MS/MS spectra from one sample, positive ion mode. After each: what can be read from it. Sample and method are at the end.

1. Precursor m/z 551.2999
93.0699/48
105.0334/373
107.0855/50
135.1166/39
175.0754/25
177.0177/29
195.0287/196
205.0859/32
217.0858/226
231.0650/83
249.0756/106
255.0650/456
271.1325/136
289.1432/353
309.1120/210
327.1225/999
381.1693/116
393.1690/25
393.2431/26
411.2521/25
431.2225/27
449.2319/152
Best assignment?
The ion is C33H43O7+. RT 312 s.
Peaks: 449.2319 C28H33O5+; 381.1693 C23H25O5+; 327.1225 C19H19O5+; 309.1120 C19H17O4+; 289.1432 C17H21O4+; 271.1325 C17H19O3+; 255.0650 C15H11O4+; 249.0756 C13H13O5+; 231.0650 C13H11O4+; 217.0858 C13H13O3+; 195.0287 C9H7O5+; 107.0855 C8H11+; 105.0334 C7H5O+; 93.0699 C7H9+

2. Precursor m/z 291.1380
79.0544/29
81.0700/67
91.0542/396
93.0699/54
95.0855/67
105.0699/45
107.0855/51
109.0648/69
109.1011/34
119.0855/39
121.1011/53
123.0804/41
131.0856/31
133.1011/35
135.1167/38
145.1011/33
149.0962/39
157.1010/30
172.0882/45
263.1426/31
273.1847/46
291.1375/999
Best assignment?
The ion is C20H19O2+. Another ion of the same compound would help confirm this. RT 312 s.
Peaks: 291.1375 precursor; 263.1426 C19H19O+; 172.0882 C12H12O+•; 157.1010 C12H13+; 149.0962 C10H13O+; 145.1011 C11H13+; 131.0856 C10H11+; 123.0804 C8H11O+; 119.0855 C9H11+; 109.1011 C8H13+; 109.0648 C7H9O+; 107.0855 C8H11+; 105.0699 C8H9+; 95.0855 C7H11+; 93.0699 C7H9+; 91.0542 C7H7+; 81.0700 C6H9+; 79.0544 C6H7+

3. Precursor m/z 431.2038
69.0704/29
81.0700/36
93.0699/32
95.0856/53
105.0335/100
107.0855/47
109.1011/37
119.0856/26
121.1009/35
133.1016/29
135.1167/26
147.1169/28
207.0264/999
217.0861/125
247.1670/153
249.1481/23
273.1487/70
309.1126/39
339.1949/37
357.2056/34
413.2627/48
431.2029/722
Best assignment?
C22H32NaO7+; most likely C22H32O7 as [M+Na]+. No structure assigned. RT 315 s.
Peaks: 431.2029 precursor; 273.1487 C17H21O3+; 247.1670 C14H24NaO2+; 217.0861 C13H13O3+; 207.0264 C8H8NaO5+; 107.0855 C8H11+; 105.0335 C7H5O+; 95.0856 C7H11+

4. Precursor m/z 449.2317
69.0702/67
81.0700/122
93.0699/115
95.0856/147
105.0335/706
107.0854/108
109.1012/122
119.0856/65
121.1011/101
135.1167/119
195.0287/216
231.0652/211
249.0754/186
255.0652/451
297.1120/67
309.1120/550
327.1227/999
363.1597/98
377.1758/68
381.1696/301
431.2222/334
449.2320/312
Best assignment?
Ion formula probably C28H33O5+. RT 315 s.
Peaks: 449.2320 precursor; 431.2222 C28H31O4+; 381.1696 C23H25O5+; 377.1758 C24H25O4+; 363.1597 C23H23O4+; 327.1227 C19H19O5+; 309.1120 C19H17O4+; 297.1120 C18H17O4+; 255.0652 C15H11O4+; 249.0754 C13H13O5+; 231.0652 C13H11O4+; 195.0287 C9H7O5+; 119.0856 C9H11+; 109.1012 C8H13+; 107.0854 C8H11+; 105.0335 C7H5O+; 95.0856 C7H11+; 93.0699 C7H9+; 81.0700 C6H9+; 69.0702 C5H9+

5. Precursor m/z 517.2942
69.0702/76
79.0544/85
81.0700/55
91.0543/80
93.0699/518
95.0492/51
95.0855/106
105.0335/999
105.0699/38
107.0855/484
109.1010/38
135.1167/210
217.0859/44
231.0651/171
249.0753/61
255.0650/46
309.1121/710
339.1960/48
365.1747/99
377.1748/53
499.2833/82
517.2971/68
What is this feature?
The ion is C33H41O5+. RT 315 s.
Peaks: 517.2971 precursor; 499.2833 C33H39O4+; 377.1748 C24H25O4+; 365.1747 C23H25O4+; 339.1960 C22H27O3+; 309.1121 C19H17O4+; 255.0650 C15H11O4+; 249.0753 C13H13O5+; 231.0651 C13H11O4+; 217.0859 C13H13O3+; 107.0855 C8H11+; 105.0335 C7H5O+; 95.0855 C7H11+; 95.0492 C6H7O+; 93.0699 C7H9+; 91.0543 C7H7+; 81.0700 C6H9+; 79.0544 C6H7+; 69.0702 C5H9+

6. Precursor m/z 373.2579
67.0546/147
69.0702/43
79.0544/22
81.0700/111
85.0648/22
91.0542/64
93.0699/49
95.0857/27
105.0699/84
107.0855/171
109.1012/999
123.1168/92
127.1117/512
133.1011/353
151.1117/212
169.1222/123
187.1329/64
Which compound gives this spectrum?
The ion is C20H37O6+. RT 319 s.
Peaks: 187.1329 C10H19O3+; 169.1222 C10H17O2+; 151.1117 C10H15O+; 127.1117 C8H15O+; 123.1168 C9H15+; 109.1012 C8H13+; 107.0855 C8H11+; 105.0699 C8H9+; 93.0699 C7H9+; 91.0542 C7H7+; 81.0700 C6H9+; 69.0702 C5H9+; 67.0546 C5H7+
Possible structures (probability): verbalactone, CCCCCC1CC(O)CC(=O)OC(CCCCC)CC(O)CC(=O)O1 as [M+H]+ (9%); 4-Hydroxy-10-methyl-2-oxecanone, CC1CCCCCC(O)CC(=O)O1 as [2M+H]+ (4%); 4-hydroxy-6-(3-methylbutyl)oxan-2-one, CC(C)CCC1CC(O)CC(=O)O1 as [2M+H]+ (4%); 4-hydroxy-6-pentyloxan-2-one, CCCCCC1CC(O)CC(=O)O1 as [2M+H]+ (3%); none of these (80%)

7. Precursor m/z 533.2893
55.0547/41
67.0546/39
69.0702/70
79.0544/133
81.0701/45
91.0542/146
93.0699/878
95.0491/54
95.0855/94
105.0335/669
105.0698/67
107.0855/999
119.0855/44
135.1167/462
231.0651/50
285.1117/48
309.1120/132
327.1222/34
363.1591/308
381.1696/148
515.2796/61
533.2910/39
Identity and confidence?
The ion is C33H41O6+. RT 320 s.
Peaks: 533.2910 precursor; 515.2796 C33H39O5+; 381.1696 C23H25O5+; 363.1591 C23H23O4+; 309.1120 C19H17O4+; 285.1117 C17H17O4+; 231.0651 C13H11O4+; 119.0855 C9H11+; 107.0855 C8H11+; 105.0698 C8H9+; 105.0335 C7H5O+; 95.0855 C7H11+; 95.0491 C6H7O+; 93.0699 C7H9+; 91.0542 C7H7+; 81.0701 C6H9+; 79.0544 C6H7+; 69.0702 C5H9+; 55.0547 C4H7+

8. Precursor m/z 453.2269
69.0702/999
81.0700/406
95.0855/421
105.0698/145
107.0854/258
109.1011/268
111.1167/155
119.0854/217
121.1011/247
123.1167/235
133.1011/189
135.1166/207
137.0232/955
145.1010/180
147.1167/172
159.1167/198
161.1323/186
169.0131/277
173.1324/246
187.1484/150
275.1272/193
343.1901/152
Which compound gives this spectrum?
Ion formula probably C27H33O6+. RT 320 s.
Peaks: 343.1901 C21H27O4+; 275.1272 C16H19O4+; 187.1484 C14H19+; 173.1324 C13H17+; 169.0131 C7H5O5+; 161.1323 C12H17+; 159.1167 C12H15+; 147.1167 C11H15+; 145.1010 C11H13+; 137.0232 C7H5O3+; 123.1167 C9H15+; 119.0854 C9H11+; 111.1167 C8H15+; 109.1011 C8H13+; 107.0854 C8H11+; 105.0698 C8H9+; 95.0855 C7H11+; 81.0700 C6H9+; 69.0702 C5H9+

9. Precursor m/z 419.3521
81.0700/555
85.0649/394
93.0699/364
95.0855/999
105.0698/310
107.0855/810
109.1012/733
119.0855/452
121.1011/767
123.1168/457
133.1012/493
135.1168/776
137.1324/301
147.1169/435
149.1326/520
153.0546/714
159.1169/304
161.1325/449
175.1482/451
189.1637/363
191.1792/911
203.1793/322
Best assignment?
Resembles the [M+H-H2O]+ spectrum of Obeticholic acid (CCC1C(O)C2C3CCC(C(C)CCC(=O)O)C3(C)CCC2C2(C)CCC(O)CC12, m/z 403.3207); the precursor differs by +CH4. (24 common, 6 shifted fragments) That gives C27H47O3+. The formula is firmer than the structure. RT 321 s.
Peaks: 203.1793 C15H23+; 191.1792 C14H23+; 189.1637 C14H21+; 175.1482 C13H19+; 161.1325 C12H17+; 159.1169 C12H15+; 149.1326 C11H17+; 147.1169 C11H15+; 137.1324 C10H17+; 123.1168 C9H15+; 119.0855 C9H11+; 109.1012 C8H13+; 107.0855 C8H11+; 105.0698 C8H9+; 95.0855 C7H11+; 93.0699 C7H9+; 81.0700 C6H9+

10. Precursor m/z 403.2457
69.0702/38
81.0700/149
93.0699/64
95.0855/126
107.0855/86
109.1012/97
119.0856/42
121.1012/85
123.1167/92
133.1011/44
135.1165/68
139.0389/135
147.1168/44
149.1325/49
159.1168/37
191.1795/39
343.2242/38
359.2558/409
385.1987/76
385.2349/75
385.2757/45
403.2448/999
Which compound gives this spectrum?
C22H36NaO5+; most likely C22H36O5 as [M+Na]+. No structure assigned. RT 323 s.
Peaks: 403.2448 precursor; 385.2349 C22H34NaO4+; 359.2558 C21H36NaO3+; 343.2242 C20H32NaO3+; 191.1795 C14H23+; 159.1168 C12H15+; 149.1325 C11H17+; 147.1168 C11H15+; 139.0389 C7H7O3+; 123.1167 C9H15+; 119.0856 C9H11+; 109.1012 C8H13+; 107.0855 C8H11+; 95.0855 C7H11+; 93.0699 C7H9+; 81.0700 C6H9+; 69.0702 C5H9+

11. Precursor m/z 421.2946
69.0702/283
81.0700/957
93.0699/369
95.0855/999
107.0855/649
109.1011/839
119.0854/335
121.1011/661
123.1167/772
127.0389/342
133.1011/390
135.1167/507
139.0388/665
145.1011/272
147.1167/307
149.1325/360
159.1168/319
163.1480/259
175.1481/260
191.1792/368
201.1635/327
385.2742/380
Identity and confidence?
The ion is C25H41O5+. RT 325 s.
Peaks: 385.2742 C25H37O3+; 201.1635 C15H21+; 191.1792 C14H23+; 175.1481 C13H19+; 163.1480 C12H19+; 159.1168 C12H15+; 149.1325 C11H17+; 147.1167 C11H15+; 145.1011 C11H13+; 139.0388 C7H7O3+; 127.0389 C6H7O3+; 123.1167 C9H15+; 119.0854 C9H11+; 109.1011 C8H13+; 107.0855 C8H11+; 95.0855 C7H11+; 93.0699 C7H9+; 81.0700 C6H9+; 69.0702 C5H9+

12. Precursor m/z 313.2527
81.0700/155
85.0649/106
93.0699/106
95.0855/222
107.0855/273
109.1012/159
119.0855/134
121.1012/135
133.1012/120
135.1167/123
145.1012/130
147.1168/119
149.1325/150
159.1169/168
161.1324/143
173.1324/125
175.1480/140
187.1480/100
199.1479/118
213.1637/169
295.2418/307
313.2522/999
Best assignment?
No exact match. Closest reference: Lithocholic acid, CC(CCC(=O)O)C1CCC2C3CCC4CC(O)CCC4(C)C3CCC12C ([M+H-2H2O]+ 341.2839), shifted by -28.0313 (-C2H4). 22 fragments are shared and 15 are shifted. That gives C22H33O+. Treat the relationship as a lead only. RT 326 s.
Peaks: 313.2522 precursor; 295.2418 C22H31+; 213.1637 C16H21+; 199.1479 C15H19+; 187.1480 C14H19+; 175.1480 C13H19+; 173.1324 C13H17+; 161.1324 C12H17+; 159.1169 C12H15+; 149.1325 C11H17+; 147.1168 C11H15+; 145.1012 C11H13+; 119.0855 C9H11+; 109.1012 C8H13+; 107.0855 C8H11+; 95.0855 C7H11+; 93.0699 C7H9+; 85.0649 C5H9O+; 81.0700 C6H9+

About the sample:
Source given for the study: environmental samples
MS platform: Q Exactive
Study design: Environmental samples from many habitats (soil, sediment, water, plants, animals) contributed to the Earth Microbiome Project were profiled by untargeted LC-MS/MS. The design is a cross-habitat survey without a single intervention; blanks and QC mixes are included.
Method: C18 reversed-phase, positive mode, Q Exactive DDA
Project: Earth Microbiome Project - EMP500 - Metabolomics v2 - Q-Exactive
